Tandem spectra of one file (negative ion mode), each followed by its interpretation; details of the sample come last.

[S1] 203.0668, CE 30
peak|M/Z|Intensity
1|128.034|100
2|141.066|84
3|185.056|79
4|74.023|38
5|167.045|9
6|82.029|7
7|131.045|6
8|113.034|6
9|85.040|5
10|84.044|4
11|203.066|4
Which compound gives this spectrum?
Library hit: Glutamylglycine; C7H12N2O5; [M-H]-; OC(=O)CNC(=O)CCC(N)C(=O)O. A positional isomer or stereoisomer could give the same spectrum. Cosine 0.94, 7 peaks. Eluted at 558 s.
Peak formulas, by exact mass: 203.066 = precursor; 185.056 = C7H9N2O4- loss of H2O; 167.045 = C7H7N2O3- loss of 2 H2O; 141.066 = C6H9N2O2- loss of CH2O3; 128.034 = C5H6NO3- loss of C2H5NO2; 85.040 = C3H5N2O-; 82.029 = C4H4NO-; 74.023 = C2H4NO2- glycinate

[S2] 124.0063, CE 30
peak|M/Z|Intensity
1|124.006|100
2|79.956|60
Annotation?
Best structure, with high confidence: Taurine, NCCS(=O)(=O)O (C2H7NO3S, [M-H]-). Class: Organic sulfonic acids and derivatives. Eluted at 494 s.
Possible structures for C2H7NO3S [M-H]- (probability): Taurine, NCCS(=O)(=O)O, p=0.95; not listed, p=0.05

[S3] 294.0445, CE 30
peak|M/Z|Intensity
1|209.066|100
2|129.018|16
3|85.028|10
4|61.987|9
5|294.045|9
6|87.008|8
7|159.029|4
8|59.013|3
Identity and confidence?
Formula only (level 4): C13H13NO5S, [M-H]-. Eluted at 481 s.
Peak formulas, by exact mass: 294.045 = precursor; 159.029 = C6H7O5-; 129.018 = C5H5O4-; 87.008 = C3H3O3-; 85.028 = C4H5O2-

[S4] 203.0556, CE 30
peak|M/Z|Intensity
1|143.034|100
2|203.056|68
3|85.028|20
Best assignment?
Best ion formula, uncertain: C8H11O6-. Eluted at 446 s.
Peak formulas, by exact mass: 203.056 = precursor; 143.034 = C6H7O4- loss of C2H4O2; 85.028 = C4H5O2-

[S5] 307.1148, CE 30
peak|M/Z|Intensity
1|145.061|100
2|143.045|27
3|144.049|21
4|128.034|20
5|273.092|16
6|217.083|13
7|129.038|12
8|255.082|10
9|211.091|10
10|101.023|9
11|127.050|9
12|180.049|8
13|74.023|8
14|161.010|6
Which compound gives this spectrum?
Ion C11H19N2O8-, likely [M-H]- of C11H20N2O8; structure open. Eluted at 538 s.
Peak formulas, by exact mass: 255.082 = C7H15N2O8- loss of C4H4; 217.083 = C8H13N2O5- loss of C3H6O3; 211.091 = C6H15N2O6- loss of C5H4O2; 180.049 = C5H10NO6-; 145.061 = C5H9N2O3-; 143.045 = C5H7N2O3-; 128.034 = C5H6NO3-; 127.050 = C5H7N2O2-; 101.023 = C4H5O3-; 74.023 = C2H4NO2-

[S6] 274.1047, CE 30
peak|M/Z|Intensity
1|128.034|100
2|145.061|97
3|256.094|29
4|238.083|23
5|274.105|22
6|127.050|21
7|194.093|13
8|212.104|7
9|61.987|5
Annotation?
[M-H]- of gamma-Glutamylglutamine (C10H17N3O6); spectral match. NC(=O)CCC(NC(=O)CCC(N)C(=O)O)C(=O)O Could also be Glu-Gln (NC(=O)CCC(NC(=O)C(N)CCC(=O)O)C(=O)O). Eluted at 569 s.
Peak formulas, by exact mass: 274.105 = precursor; 194.093 = C9H12N3O2- loss of CH4O4; 145.061 = C5H9N2O3-; 128.034 = C5H6NO3-; 127.050 = C5H7N2O2-

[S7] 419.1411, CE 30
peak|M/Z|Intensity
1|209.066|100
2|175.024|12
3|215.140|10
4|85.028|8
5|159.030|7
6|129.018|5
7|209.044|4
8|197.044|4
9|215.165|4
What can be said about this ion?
Ion formula C14H27O14-; adduct and structure open. This ion alone may not settle the call. Eluted at 479 s.
Peak formulas, by exact mass: 209.066 = C7H13O7-; 209.044 = C10H9O5-; 197.044 = C9H9O5-; 175.024 = C6H7O6-; 129.018 = C5H5O4-; 85.028 = C4H5O2-

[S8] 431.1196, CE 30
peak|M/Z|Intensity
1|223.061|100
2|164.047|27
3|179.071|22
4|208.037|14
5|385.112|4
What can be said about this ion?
Ion formula C18H23O12-; adduct and structure open. Eluted at 349 s.
Peak formulas, by exact mass: 385.112 = C17H21O10- loss of CH2O2; 223.061 = C11H11O5-; 179.071 = C10H11O3-

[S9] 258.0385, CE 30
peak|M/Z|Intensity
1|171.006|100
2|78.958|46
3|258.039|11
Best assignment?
Ion formula C6H13NO8P-; adduct and structure open. Eluted at 573 s.
Peak formulas, by exact mass: 258.039 = precursor; 171.006 = C3H8O6P- loss of C3H5NO2; 78.958 = O3P-

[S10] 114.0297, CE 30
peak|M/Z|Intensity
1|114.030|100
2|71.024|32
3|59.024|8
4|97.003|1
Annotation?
Ion C3H4N3O2-, likely [M-H]- of C3H5N3O2; structure open. Eluted at 331 s.
Possible structures for C3H5N3O2 [M-H]- (probability): 1-Aminohydantoin, NN1CC(=O)NC1=O, p=0.32; not listed, p=0.68
Peak formulas, by exact mass: 114.030 = precursor; 71.024 = C2H3N2O- loss of HNCO

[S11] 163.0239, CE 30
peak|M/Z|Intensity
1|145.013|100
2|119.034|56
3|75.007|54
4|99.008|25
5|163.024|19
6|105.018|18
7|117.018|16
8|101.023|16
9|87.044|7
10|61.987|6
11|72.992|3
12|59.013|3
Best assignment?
Formula only (level 4): ion C5H7O6-; adduct uncertain. Eluted at 540 s.
Peak formulas, by exact mass: 163.024 = precursor; 145.013 = C5H5O5- loss of H2O; 119.034 = C4H7O4- loss of CO2; 117.018 = C4H5O4- loss of CH2O2; 105.018 = C3H5O4- loss of C2H2O2; 101.023 = C4H5O3- loss of CH2O3; 99.008 = C4H3O3- loss of CH2O2 + H2O; 75.007 = C2H3O3- loss of C3H4O3

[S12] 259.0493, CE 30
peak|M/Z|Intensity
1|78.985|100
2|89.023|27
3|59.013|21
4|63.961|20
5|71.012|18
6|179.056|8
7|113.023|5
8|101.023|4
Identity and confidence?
Ion formula C7H15O8S-; adduct and structure open. Eluted at 438 s.
Peak formulas, by exact mass: 179.056 = C6H11O6- loss of CH4O2S; 113.023 = C5H5O3-; 89.023 = C3H5O3-; 78.985 = CH3O2S-; 71.012 = C3H3O2-; 59.013 = C2H3O2-

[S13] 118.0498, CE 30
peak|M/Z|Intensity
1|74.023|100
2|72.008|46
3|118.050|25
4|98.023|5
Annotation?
Ion C4H8NO3-, likely [M-H]- of C4H9NO3; structure open. Eluted at 493 s.
Possible structures for C4H9NO3 [M-H]- (probability): threonine, CC(O)C(N)C(=O)O, p=0.25; 2,3-dihydroxybutanamide, CC(O)C(O)C(N)=O, p=0.16; O-methylserine, COCC(N)C(=O)O, p=0.09; not listed, p=0.50
Peak formulas, by exact mass: 118.050 = precursor; 74.023 = C2H4NO2- loss of C2H4O; 72.008 = C2H2NO2- loss of C2H6O

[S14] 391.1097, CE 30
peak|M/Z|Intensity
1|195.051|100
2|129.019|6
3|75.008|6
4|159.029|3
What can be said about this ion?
Ion formula C12H23O14-; adduct and structure open. Eluted at 544 s.
Peak formulas, by exact mass: 195.051 = C6H11O7-; 129.019 = C5H5O4-; 75.008 = C2H3O3-

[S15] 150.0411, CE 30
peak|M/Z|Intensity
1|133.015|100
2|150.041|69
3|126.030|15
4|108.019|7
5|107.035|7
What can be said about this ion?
C5H5N5O, seen as [M-H]-. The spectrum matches guanine, N=c1nc(O)c2nc[nH]c2[nH]1 (MSI level 2). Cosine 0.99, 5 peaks. Eluted at 382 s.
Peak formulas, by exact mass: 150.041 = precursor; 108.019 = C4H2N3O- loss of CH2N2; 107.035 = C4H3N4- loss of HNCO

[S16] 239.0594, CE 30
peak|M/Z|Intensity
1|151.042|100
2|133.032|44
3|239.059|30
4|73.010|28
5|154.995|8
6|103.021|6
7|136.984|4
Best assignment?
Best ion formula, uncertain: C8H15O6S-. Eluted at 463 s.
Peak formulas, by exact mass: 239.059 = precursor; 151.042 = C5H11O3S- loss of C3H4O3; 133.032 = C5H9O2S-; 103.021 = C4H7OS-; 73.010 = C3H5S-

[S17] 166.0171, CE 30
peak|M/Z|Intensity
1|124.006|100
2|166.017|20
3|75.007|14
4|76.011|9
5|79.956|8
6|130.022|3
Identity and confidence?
Ion formula C4H8NO4S-; adduct and structure open. Eluted at 494 s.
Peak formulas, by exact mass: 166.017 = precursor; 124.006 = C2H6NO3S- loss of C2H2O; 75.007 = C2H3O3- loss of C2H5NOS

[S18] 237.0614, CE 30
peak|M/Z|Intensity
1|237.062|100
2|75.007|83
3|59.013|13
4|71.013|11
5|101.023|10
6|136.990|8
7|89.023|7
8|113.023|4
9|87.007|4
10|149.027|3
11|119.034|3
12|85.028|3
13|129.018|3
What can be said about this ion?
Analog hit: Glucoheptonic acid | O=C(O)C(O)C(O)C(O)C(O)C(O)CO | [M-H]- | delta +12.0000 | +C. That gives C8H14O8 ([M-H]-). The link is tentative. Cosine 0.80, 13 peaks. Eluted at 507 s.
Peak formulas, by exact mass: 237.062 = precursor; 129.018 = C5H5O4-; 119.034 = C4H7O4-; 113.023 = C5H5O3-; 101.023 = C4H5O3-; 89.023 = C3H5O3-; 87.007 = C3H3O3-; 85.028 = C4H5O2-; 75.007 = C2H3O3-; 71.013 = C3H3O2-; 59.013 = C2H3O2-

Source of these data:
Organism: Arabidopsis thaliana
MS platform: Thermo Q Exactive HF hybrid Orbitrap
Method: HILIC amide, negative mode
Material: plant tissue
Data set: Arabidopsis Nit1 knockout metabolomics
